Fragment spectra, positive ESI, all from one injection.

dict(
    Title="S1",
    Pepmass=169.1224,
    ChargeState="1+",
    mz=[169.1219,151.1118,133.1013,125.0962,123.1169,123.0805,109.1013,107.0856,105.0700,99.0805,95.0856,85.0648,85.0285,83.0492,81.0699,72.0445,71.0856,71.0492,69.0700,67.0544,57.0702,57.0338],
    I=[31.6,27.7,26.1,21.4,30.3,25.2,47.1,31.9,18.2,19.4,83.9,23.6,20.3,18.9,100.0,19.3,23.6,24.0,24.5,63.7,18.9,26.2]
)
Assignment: The ion is C10H17O2+. Confidence 1.00. tR 0.2 min.
Peaks: m/z 169.1219 C10H17O2+ precursor | m/z 151.1118 C10H15O+ loss of H2O | m/z 133.1013 C10H13+ loss of 2 H2O | m/z 125.0962 C8H13O+ loss of C2H4O | m/z 123.1169 C9H15+ loss of CH2O2 | m/z 123.0805 C8H11O+ loss of C2H6O | m/z 109.1013 C8H13+ loss of C2H4O2 | m/z 107.0856 C8H11+ loss of C2H6O2 | m/z 105.0700 C8H9+ loss of C2H8O2 | m/z 99.0805 C6H11O+ loss of C4H6O | m/z 95.0856 C7H11+ loss of C3H6O2 | m/z 85.0648 C5H9O+ loss of C5H8O | m/z 85.0285 C4H5O2+ loss of C6H12 | m/z 83.0492 C5H7O+ loss of C5H10O | m/z 81.0699 C6H9+ loss of C4H8O2 | m/z 71.0856 C5H11+ loss of C5H6O2 | m/z 71.0492 C4H7O+ loss of C6H10O | m/z 69.0700 C5H9+ loss of C5H8O2 | m/z 67.0544 C5H7+ loss of C5H10O2 | m/z 57.0702 C4H9+ loss of C6H8O2 | m/z 57.0338 C3H5O+ loss of C7H12O

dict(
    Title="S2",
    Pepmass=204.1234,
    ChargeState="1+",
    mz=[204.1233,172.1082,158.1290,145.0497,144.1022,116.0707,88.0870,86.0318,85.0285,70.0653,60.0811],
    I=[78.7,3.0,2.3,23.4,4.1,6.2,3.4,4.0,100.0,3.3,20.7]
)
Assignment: Level 2: Acetylcarnitine | C9H18NO4 | [M]+ | CC(=O)OC(CC(=O)O)C[N+](C)(C)C No standard was run, so an isomer is possible. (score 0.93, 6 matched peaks). tR 0.4 min.
Peaks: m/z 204.1233 C9H18NO4+ precursor | m/z 145.0497 C6H9O4+ (piece *CC(CC(=O)O)OC(C)=O) | m/z 144.1022 C7H14NO2+ loss of C2H4O2 | m/z 85.0285 C4H5O2+ acylcarnitine marker | m/z 60.0811 C3H10N+ protonated trimethylamine

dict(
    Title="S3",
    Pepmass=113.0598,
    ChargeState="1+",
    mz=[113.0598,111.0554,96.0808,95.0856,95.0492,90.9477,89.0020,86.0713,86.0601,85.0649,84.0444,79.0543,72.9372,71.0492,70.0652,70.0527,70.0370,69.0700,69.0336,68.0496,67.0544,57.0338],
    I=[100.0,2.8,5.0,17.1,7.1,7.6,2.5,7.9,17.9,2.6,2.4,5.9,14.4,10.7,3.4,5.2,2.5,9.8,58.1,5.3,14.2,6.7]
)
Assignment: The ion is C6H9O2+. Confidence 1.00. tR 0.1 min.
Possible structures for C6H10O3 [M+H-H2O]+ (probability): (Hydroxyethyl)methacrylate, C=C(C)C(=O)OCCO, p=0.14 | other, p=0.86
Peaks: m/z 113.0598 C6H9O2+ precursor | m/z 95.0492 C6H7O+ loss of H2O | m/z 85.0649 C5H9O+ loss of CO | m/z 71.0492 C4H7O+ loss of C2H2O | m/z 69.0700 C5H9+ loss of CO2 | m/z 69.0336 C4H5O+ loss of C2H4O | m/z 67.0544 C5H7+ loss of CH2O2 | m/z 57.0338 C3H5O+ loss of C3H4O

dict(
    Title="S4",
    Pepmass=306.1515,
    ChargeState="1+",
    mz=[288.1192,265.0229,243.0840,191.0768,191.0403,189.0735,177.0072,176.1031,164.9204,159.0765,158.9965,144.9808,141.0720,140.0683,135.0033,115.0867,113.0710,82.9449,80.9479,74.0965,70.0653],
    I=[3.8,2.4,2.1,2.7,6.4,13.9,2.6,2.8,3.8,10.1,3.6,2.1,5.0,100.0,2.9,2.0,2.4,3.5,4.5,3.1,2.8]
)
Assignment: Unknown. tR 0.4 min.

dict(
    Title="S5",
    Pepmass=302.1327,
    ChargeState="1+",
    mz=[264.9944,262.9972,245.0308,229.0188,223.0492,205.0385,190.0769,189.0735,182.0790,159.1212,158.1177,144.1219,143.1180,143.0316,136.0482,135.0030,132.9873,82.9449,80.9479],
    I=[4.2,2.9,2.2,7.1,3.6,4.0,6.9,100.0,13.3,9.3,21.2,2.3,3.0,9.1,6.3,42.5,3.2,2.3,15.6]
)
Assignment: Unassigned. tR 0.4 min.

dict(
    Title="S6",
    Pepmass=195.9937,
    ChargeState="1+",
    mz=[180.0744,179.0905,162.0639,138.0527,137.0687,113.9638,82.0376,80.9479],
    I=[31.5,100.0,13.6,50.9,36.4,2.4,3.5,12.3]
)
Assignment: Unassigned. tR 0.2 min.

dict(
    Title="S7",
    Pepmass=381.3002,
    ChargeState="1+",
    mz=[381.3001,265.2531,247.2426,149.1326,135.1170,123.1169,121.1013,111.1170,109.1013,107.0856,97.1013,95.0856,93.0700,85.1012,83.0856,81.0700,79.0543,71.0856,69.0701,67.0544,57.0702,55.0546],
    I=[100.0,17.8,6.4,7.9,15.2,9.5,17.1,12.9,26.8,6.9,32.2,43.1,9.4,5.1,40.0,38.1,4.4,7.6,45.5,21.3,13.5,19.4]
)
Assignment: The ion is C23H41O4+. Confidence 1.00. tR 0.2 min.
Peaks: m/z 381.3001 C23H41O4+ precursor | m/z 265.2531 C18H33O+ loss of C5H8O3 | m/z 247.2426 C18H31+ loss of C5H10O4 | m/z 149.1326 C11H17+ | m/z 135.1170 C10H15+ | m/z 123.1169 C9H15+ | m/z 121.1013 C9H13+ | m/z 111.1170 C8H15+ | m/z 109.1013 C8H13+ | m/z 107.0856 C8H11+ | m/z 97.1013 C7H13+ | m/z 95.0856 C7H11+ | m/z 93.0700 C7H9+ | m/z 85.1012 C6H13+ | m/z 83.0856 C6H11+ | m/z 81.0700 C6H9+ | m/z 79.0543 C6H7+ | m/z 71.0856 C5H11+ | m/z 69.0701 C5H9+ | m/z 67.0544 C5H7+ | m/z 57.0702 C4H9+ | m/z 55.0546 C4H7+

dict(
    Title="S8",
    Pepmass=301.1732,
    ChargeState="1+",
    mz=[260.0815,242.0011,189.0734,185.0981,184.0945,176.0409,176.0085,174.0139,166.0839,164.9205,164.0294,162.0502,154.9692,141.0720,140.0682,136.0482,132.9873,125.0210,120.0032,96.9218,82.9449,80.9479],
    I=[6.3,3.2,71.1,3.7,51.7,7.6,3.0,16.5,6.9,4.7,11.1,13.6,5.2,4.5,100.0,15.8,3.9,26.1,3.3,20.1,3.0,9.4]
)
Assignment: No annotation. tR 0.3 min.

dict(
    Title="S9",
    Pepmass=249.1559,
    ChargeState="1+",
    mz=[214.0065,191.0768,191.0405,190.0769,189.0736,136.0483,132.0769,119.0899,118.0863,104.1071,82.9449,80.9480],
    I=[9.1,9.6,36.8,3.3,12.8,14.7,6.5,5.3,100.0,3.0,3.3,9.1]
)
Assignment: Not annotated. tR 0.4 min.

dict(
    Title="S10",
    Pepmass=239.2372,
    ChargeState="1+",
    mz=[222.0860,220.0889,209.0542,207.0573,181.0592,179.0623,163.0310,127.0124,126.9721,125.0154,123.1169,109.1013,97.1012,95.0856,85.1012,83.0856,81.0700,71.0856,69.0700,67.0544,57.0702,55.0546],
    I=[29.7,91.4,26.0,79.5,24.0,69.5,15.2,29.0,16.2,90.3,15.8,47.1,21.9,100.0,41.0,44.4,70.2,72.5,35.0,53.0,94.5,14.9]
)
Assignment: The ion is C16H31O+. Confidence 0.99. tR 0.2 min.
Possible structures for C16H32O2 [M+H-H2O]+ (probability): Palmitic acid, CCCCCCCCCCCCCCCC(=O)O, p=0.12 | 1-hydroxyhexadecan-4-one, CCCCCCCCCCCCC(=O)CCCO, p=0.04 | CCCCCCCCCCCC(=O)CCC(C)O (in silico), p=0.04 | 1-hydroxyhexadecan-5-one, CCCCCCCCCCCC(=O)CCCCO, p=0.03 | other, p=0.77
Peaks: m/z 123.1169 C9H15+ loss of C7H16O | m/z 109.1013 C8H13+ loss of C8H18O | m/z 97.1012 C7H13+ loss of C9H18O | m/z 95.0856 C7H11+ loss of C9H20O | m/z 85.1012 C6H13+ loss of C10H18O | m/z 83.0856 C6H11+ loss of C10H20O | m/z 81.0700 C6H9+ loss of C10H22O | m/z 71.0856 C5H11+ loss of C11H20O | m/z 69.0700 C5H9+ loss of C11H22O | m/z 67.0544 C5H7+ loss of C11H24O | m/z 57.0702 C4H9+ loss of C12H22O | m/z 55.0546 C4H7+ loss of C12H24O

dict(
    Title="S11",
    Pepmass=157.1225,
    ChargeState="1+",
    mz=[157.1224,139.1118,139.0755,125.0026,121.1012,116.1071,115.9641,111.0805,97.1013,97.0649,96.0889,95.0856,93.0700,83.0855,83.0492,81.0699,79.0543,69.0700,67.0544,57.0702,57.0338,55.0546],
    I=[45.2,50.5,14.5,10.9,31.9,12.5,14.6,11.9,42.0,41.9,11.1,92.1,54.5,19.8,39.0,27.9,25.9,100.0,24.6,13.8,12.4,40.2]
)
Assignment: C9H17O2+; most likely C9H16O2 as [M+H]+. No structure assigned. Likely class: Lactones. Confidence 0.93. tR 0.2 min.
Possible structures for C9H16O2 [M+H]+ (probability): Hept-trans-2-en-1-yl acetate, CCCCC=CCOC(C)=O, p=0.07 | hex-2-en-1-yl propanoate, CCCC=CCOC(=O)CC, p=0.06 | Delta-nonalactone, CCCCC1CCCC(=O)O1, p=0.04 | Allyl hexanoate, C=CCOC(=O)CCCCC, p=0.03 | other, p=0.80
Peaks: m/z 157.1224 C9H17O2+ precursor | m/z 139.1118 C9H15O+ loss of H2O | m/z 121.1012 C9H13+ loss of 2 H2O | m/z 111.0805 C7H11O+ loss of C2H6O | m/z 97.1013 C7H13+ loss of C2H4O2 | m/z 97.0649 C6H9O+ loss of C3H8O | m/z 95.0856 C7H11+ loss of C2H6O2 | m/z 93.0700 C7H9+ loss of C2H8O2 | m/z 83.0855 C6H11+ loss of C3H6O2 | m/z 83.0492 C5H7O+ loss of C4H10O | m/z 81.0699 C6H9+ loss of C3H8O2 | m/z 79.0543 C6H7+ loss of C3H10O2 | m/z 69.0700 C5H9+ loss of C4H8O2 | m/z 67.0544 C5H7+ loss of C4H10O2 | m/z 57.0702 C4H9+ loss of C5H8O2 | m/z 57.0338 C3H5O+ loss of C6H12O | m/z 55.0546 C4H7+ loss of C5H10O2

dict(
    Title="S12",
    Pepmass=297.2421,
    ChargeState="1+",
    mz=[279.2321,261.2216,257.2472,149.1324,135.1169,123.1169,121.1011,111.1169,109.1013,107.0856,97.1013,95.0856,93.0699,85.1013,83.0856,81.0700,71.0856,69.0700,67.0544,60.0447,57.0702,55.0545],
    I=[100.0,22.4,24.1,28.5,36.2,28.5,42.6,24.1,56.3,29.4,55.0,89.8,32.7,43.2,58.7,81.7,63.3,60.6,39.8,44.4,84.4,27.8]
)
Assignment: The ion is C18H33O3+. Confidence 1.00. tR 0.1 min.
Peaks: m/z 279.2321 C18H31O2+ loss of H2O | m/z 261.2216 C18H29O+ loss of 2 H2O | m/z 149.1324 C11H17+ loss of C7H16O3 | m/z 135.1169 C10H15+ loss of C8H18O3 | m/z 123.1169 C9H15+ loss of C9H18O3 | m/z 121.1011 C9H13+ loss of C9H20O3 | m/z 111.1169 C8H15+ loss of C10H18O3 | m/z 109.1013 C8H13+ loss of C10H20O3 | m/z 107.0856 C8H11+ loss of C10H22O3 | m/z 97.1013 C7H13+ | m/z 95.0856 C7H11+ | m/z 93.0699 C7H9+ | m/z 85.1013 C6H13+ | m/z 83.0856 C6H11+ | m/z 81.0700 C6H9+ | m/z 71.0856 C5H11+ | m/z 69.0700 C5H9+ | m/z 67.0544 C5H7+ | m/z 57.0702 C4H9+ | m/z 55.0545 C4H7+

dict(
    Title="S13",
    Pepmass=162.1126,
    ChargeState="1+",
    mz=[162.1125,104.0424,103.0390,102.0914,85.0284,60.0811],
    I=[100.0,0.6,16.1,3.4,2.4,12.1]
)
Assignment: The ion is C7H16NO3+. Confidence 1.00. tR 0.3 min.
Peaks: m/z 162.1125 C7H16NO3+ precursor | m/z 103.0390 C4H7O3+ loss of C3H9N | m/z 102.0914 C5H12NO+ loss of C2H4O2 | m/z 85.0284 C4H5O2+ loss of C3H11NO | m/z 60.0811 C3H10N+ loss of C4H6O3

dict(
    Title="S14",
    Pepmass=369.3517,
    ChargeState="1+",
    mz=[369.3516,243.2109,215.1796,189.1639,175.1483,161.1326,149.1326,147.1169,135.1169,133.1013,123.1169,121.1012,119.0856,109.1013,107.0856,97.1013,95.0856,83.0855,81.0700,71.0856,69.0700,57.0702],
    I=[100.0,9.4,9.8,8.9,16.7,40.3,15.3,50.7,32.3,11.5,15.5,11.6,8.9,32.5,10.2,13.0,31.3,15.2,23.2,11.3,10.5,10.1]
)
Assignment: The ion is C27H45+. Likely class: Steroids and steroid derivatives. Confidence 1.00. tR 0.0 min.
Peaks: m/z 369.3516 C27H45+ precursor | m/z 243.2109 C18H27+ loss of C9H18 | m/z 215.1796 C16H23+ loss of C11H22 | m/z 189.1639 C14H21+ loss of C13H24 | m/z 175.1483 C13H19+ loss of C14H26 | m/z 161.1326 C12H17+ | m/z 149.1326 C11H17+ | m/z 147.1169 C11H15+ | m/z 135.1169 C10H15+ | m/z 133.1013 C10H13+ | m/z 123.1169 C9H15+ | m/z 121.1012 C9H13+ | m/z 119.0856 C9H11+ | m/z 109.1013 C8H13+ | m/z 107.0856 C8H11+ | m/z 97.1013 C7H13+ | m/z 95.0856 C7H11+ | m/z 83.0855 C6H11+ | m/z 81.0700 C6H9+ | m/z 71.0856 C5H11+ | m/z 69.0700 C5H9+ | m/z 57.0702 C4H9+

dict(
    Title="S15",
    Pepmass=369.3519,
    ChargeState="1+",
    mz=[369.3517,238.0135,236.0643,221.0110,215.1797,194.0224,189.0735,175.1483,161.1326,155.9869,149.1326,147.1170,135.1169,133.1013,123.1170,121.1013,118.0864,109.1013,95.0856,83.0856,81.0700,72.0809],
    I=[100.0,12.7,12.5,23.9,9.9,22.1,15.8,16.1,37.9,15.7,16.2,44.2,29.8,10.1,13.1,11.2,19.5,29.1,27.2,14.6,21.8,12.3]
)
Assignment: The ion is C27H45+. Confidence 0.97. tR 0.4 min.
Possible structures (probability): Cholesterol, CC(C)CCCC(C)C1CCC2C3CC=C4CC(O)CCC4(C)C3CCC12C as [M+H-H2O]+, p=0.28 | 9,10-seco-5,7,10(19)-cholestatriene, C=C1CCCCC1=CC=C1CCCC2(C)C1CCC2C(C)CCCC(C)C as [M+H]+, p=0.04 | CC(C)CCCC(C)C1CCC2C3CC(O)C4=CCCCC4(C)C3CCC12C as [M+H-H2O]+, p=0.03 | other, p=0.65
Peaks: m/z 369.3517 C27H45+ precursor | m/z 215.1797 C16H23+ loss of C11H22 | m/z 175.1483 C13H19+ loss of C14H26 | m/z 161.1326 C12H17+ | m/z 149.1326 C11H17+ | m/z 147.1170 C11H15+ | m/z 135.1169 C10H15+ | m/z 133.1013 C10H13+ | m/z 123.1170 C9H15+ | m/z 121.1013 C9H13+ | m/z 109.1013 C8H13+ | m/z 95.0856 C7H11+ | m/z 83.0856 C6H11+ | m/z 81.0700 C6H9+

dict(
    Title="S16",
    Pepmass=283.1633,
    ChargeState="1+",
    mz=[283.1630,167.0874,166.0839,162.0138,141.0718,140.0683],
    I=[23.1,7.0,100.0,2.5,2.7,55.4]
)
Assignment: Not annotated. tR 0.3 min.

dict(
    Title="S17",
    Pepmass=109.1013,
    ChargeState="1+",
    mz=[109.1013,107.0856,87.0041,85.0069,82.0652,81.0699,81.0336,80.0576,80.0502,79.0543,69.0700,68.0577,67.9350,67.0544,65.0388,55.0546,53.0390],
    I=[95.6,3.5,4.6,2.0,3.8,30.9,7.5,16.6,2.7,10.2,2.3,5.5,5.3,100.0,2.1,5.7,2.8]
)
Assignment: The ion is C8H13+. Confidence 1.00. tR 0.2 min.
Peaks: m/z 109.1013 C8H13+ precursor | m/z 81.0699 C6H9+ loss of C2H4 | m/z 79.0543 C6H7+ loss of C2H6 | m/z 67.0544 C5H7+ loss of C3H6 | m/z 55.0546 C4H7+ loss of C4H6

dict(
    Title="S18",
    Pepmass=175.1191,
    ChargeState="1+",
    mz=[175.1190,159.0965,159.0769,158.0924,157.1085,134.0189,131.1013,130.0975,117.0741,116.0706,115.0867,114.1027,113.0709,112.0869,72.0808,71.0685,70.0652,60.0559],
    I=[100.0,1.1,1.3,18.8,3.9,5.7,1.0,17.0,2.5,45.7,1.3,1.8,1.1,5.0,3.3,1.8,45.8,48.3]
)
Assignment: [M+H]+, C6H14N4O2, N=C(N)NCCCC(N)C(=O)O, Arginine [level 2] Stereochemistry is not determined. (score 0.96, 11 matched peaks). tR 0.3 min.
Peaks: m/z 175.1190 C6H15N4O2+ precursor | m/z 158.0924 C6H12N3O2+ loss of NH3 | m/z 157.1085 C6H13N4O+ loss of H2O | m/z 130.0975 C5H12N3O+ loss of CH3NO | m/z 116.0706 C5H10NO2+ (piece *CCCC(N)C(=O)O) | m/z 115.0867 C5H11N2O+ loss of CH4N2O | m/z 114.1027 C5H12N3+ loss of CH3NO2 | m/z 113.0709 C5H9N2O+ loss of CH6N2O | m/z 112.0869 C5H10N3+ loss of CH5NO2 | m/z 72.0808 C4H10N+ loss of C2H5N3O2 | m/z 70.0652 C4H8N+ loss of C2H7N3O2

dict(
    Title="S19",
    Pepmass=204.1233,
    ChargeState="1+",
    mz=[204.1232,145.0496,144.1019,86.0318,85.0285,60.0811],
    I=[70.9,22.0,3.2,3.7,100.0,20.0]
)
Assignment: [M]+ of Acetylcarnitine (C9H18NO4); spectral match. CC(=O)OC(CC(=O)O)C[N+](C)(C)C Shorthand CAR 2:0. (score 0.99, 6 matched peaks). tR 0.4 min.
Peaks: m/z 204.1232 C9H18NO4+ precursor | m/z 145.0496 C6H9O4+ (piece *CC(CC(=O)O)OC(C)=O) | m/z 144.1019 C7H14NO2+ loss of C2H4O2 | m/z 85.0285 C4H5O2+ acylcarnitine marker | m/z 60.0811 C3H10N+ protonated trimethylamine

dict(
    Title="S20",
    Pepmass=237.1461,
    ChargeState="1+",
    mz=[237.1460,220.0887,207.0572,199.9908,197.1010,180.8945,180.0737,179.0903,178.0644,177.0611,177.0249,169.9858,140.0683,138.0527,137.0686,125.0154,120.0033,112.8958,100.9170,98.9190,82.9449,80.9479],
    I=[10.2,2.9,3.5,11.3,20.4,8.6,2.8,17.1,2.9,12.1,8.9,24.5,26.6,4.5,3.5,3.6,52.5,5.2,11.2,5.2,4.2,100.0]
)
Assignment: No confident match or formula. tR 0.3 min.

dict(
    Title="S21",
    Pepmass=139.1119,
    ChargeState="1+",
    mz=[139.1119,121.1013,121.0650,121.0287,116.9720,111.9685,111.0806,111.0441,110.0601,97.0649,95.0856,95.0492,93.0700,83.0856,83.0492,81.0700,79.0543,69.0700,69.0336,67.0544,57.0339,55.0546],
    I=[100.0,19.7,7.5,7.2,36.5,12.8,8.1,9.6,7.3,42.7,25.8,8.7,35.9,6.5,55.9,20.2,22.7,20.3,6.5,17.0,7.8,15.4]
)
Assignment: The ion is C9H15O+. Confidence 1.00. tR 0.2 min.
Possible structures for C9H14O [M+H]+ (probability): 2,4-Nonadienal, CCCCC=CC=CC=O, p=0.25 | other, p=0.75
Peaks: m/z 139.1119 C9H15O+ precursor | m/z 121.1013 C9H13+ loss of H2O | m/z 111.0806 C7H11O+ loss of C2H4 | m/z 97.0649 C6H9O+ loss of C3H6 | m/z 95.0856 C7H11+ loss of C2H4O | m/z 95.0492 C6H7O+ loss of C3H8 | m/z 93.0700 C7H9+ loss of C2H6O | m/z 83.0856 C6H11+ loss of C3H4O | m/z 83.0492 C5H7O+ loss of C4H8 | m/z 81.0700 C6H9+ loss of C3H6O | m/z 79.0543 C6H7+ loss of C3H8O | m/z 69.0700 C5H9+ loss of C4H6O | m/z 69.0336 C4H5O+ loss of C5H10 | m/z 67.0544 C5H7+ loss of C4H8O | m/z 57.0339 C3H5O+ loss of C6H10 | m/z 55.0546 C4H7+ loss of C5H8O

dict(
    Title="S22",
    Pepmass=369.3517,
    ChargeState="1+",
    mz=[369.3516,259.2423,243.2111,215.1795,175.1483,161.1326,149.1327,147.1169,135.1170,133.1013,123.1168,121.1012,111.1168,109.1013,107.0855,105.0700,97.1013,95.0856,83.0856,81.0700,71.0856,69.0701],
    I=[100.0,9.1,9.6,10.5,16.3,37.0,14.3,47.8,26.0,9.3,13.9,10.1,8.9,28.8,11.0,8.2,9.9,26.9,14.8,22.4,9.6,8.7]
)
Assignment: The ion is C27H45+. Confidence 1.00. tR 0.2 min.
Peaks: m/z 369.3516 C27H45+ precursor | m/z 259.2423 C19H31+ loss of C8H14 | m/z 243.2111 C18H27+ loss of C9H18 | m/z 215.1795 C16H23+ loss of C11H22 | m/z 175.1483 C13H19+ loss of C14H26 | m/z 161.1326 C12H17+ | m/z 149.1327 C11H17+ | m/z 147.1169 C11H15+ | m/z 135.1170 C10H15+ | m/z 133.1013 C10H13+ | m/z 123.1168 C9H15+ | m/z 121.1012 C9H13+ | m/z 111.1168 C8H15+ | m/z 109.1013 C8H13+ | m/z 107.0855 C8H11+ | m/z 105.0700 C8H9+ | m/z 97.1013 C7H13+ | m/z 95.0856 C7H11+ | m/z 83.0856 C6H11+ | m/z 81.0700 C6H9+ | m/z 71.0856 C5H11+ | m/z 69.0701 C5H9+

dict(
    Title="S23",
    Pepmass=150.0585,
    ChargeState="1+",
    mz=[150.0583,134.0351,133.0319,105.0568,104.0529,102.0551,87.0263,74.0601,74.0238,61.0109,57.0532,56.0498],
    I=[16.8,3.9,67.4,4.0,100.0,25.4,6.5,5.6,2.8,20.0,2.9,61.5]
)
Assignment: Methionine, C5H11NO2S, [M+H]+, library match (level 2). SMILES CSCCC(N)C(=O)O. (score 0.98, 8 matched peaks). tR 0.5 min.
Peaks: m/z 150.0583 C5H12NO2S+ precursor | m/z 133.0319 C5H9O2S+ loss of NH3 | m/z 104.0529 C4H10NS+ loss of CH2O2 | m/z 102.0551 C4H8NO2+ loss of CH4S | m/z 87.0263 C4H7S+ loss of CH5NO2 | m/z 74.0601 C3H8NO+ loss of C2H4OS | m/z 74.0238 C2H4NO2+ loss of C3H8S | m/z 61.0109 C2H5S+ loss of C3H7NO2 | m/z 56.0498 C3H6N+ loss of C2H6O2S

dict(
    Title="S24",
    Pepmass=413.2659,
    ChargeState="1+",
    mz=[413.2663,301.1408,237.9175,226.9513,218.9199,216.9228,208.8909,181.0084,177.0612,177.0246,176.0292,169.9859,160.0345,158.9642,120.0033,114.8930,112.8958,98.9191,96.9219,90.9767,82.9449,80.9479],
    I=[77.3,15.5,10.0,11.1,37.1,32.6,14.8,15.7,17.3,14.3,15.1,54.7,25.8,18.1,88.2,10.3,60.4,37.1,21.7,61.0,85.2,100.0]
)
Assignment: Unassigned. tR 0.3 min.

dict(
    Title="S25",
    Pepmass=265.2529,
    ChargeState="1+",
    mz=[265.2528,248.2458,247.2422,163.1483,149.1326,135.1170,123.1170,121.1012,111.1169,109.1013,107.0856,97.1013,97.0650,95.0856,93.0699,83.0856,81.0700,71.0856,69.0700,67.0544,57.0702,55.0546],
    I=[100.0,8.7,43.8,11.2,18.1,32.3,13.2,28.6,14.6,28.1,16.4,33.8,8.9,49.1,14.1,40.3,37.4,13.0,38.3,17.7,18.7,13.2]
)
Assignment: The ion is C18H33O+. Confidence 1.00. tR 0.2 min.
Peaks: m/z 265.2528 C18H33O+ precursor | m/z 247.2422 C18H31+ loss of H2O | m/z 163.1483 C12H19+ loss of C6H14O | m/z 149.1326 C11H17+ loss of C7H16O | m/z 135.1170 C10H15+ loss of C8H18O | m/z 123.1170 C9H15+ loss of C9H18O | m/z 121.1012 C9H13+ loss of C9H20O | m/z 111.1169 C8H15+ loss of C10H18O | m/z 109.1013 C8H13+ loss of C10H20O | m/z 107.0856 C8H11+ loss of C10H22O | m/z 97.1013 C7H13+ loss of C11H20O | m/z 97.0650 C6H9O+ loss of C12H24 | m/z 95.0856 C7H11+ loss of C11H22O | m/z 93.0699 C7H9+ loss of C11H24O | m/z 83.0856 C6H11+ loss of C12H22O | m/z 81.0700 C6H9+ loss of C12H24O | m/z 71.0856 C5H11+ loss of C13H22O | m/z 69.0700 C5H9+ loss of C13H24O | m/z 67.0544 C5H7+ loss of C13H26O | m/z 57.0702 C4H9+ | m/z 55.0546 C4H7+

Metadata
Organism or sample type: Baboon
Instrument: Q Exactive
Study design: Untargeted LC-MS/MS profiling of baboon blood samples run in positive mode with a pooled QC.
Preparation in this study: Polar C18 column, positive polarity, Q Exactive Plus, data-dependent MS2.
Material: blood
Method: Polar C18, positive polarity, Q Exactive Plus, ddMS2
Dataset: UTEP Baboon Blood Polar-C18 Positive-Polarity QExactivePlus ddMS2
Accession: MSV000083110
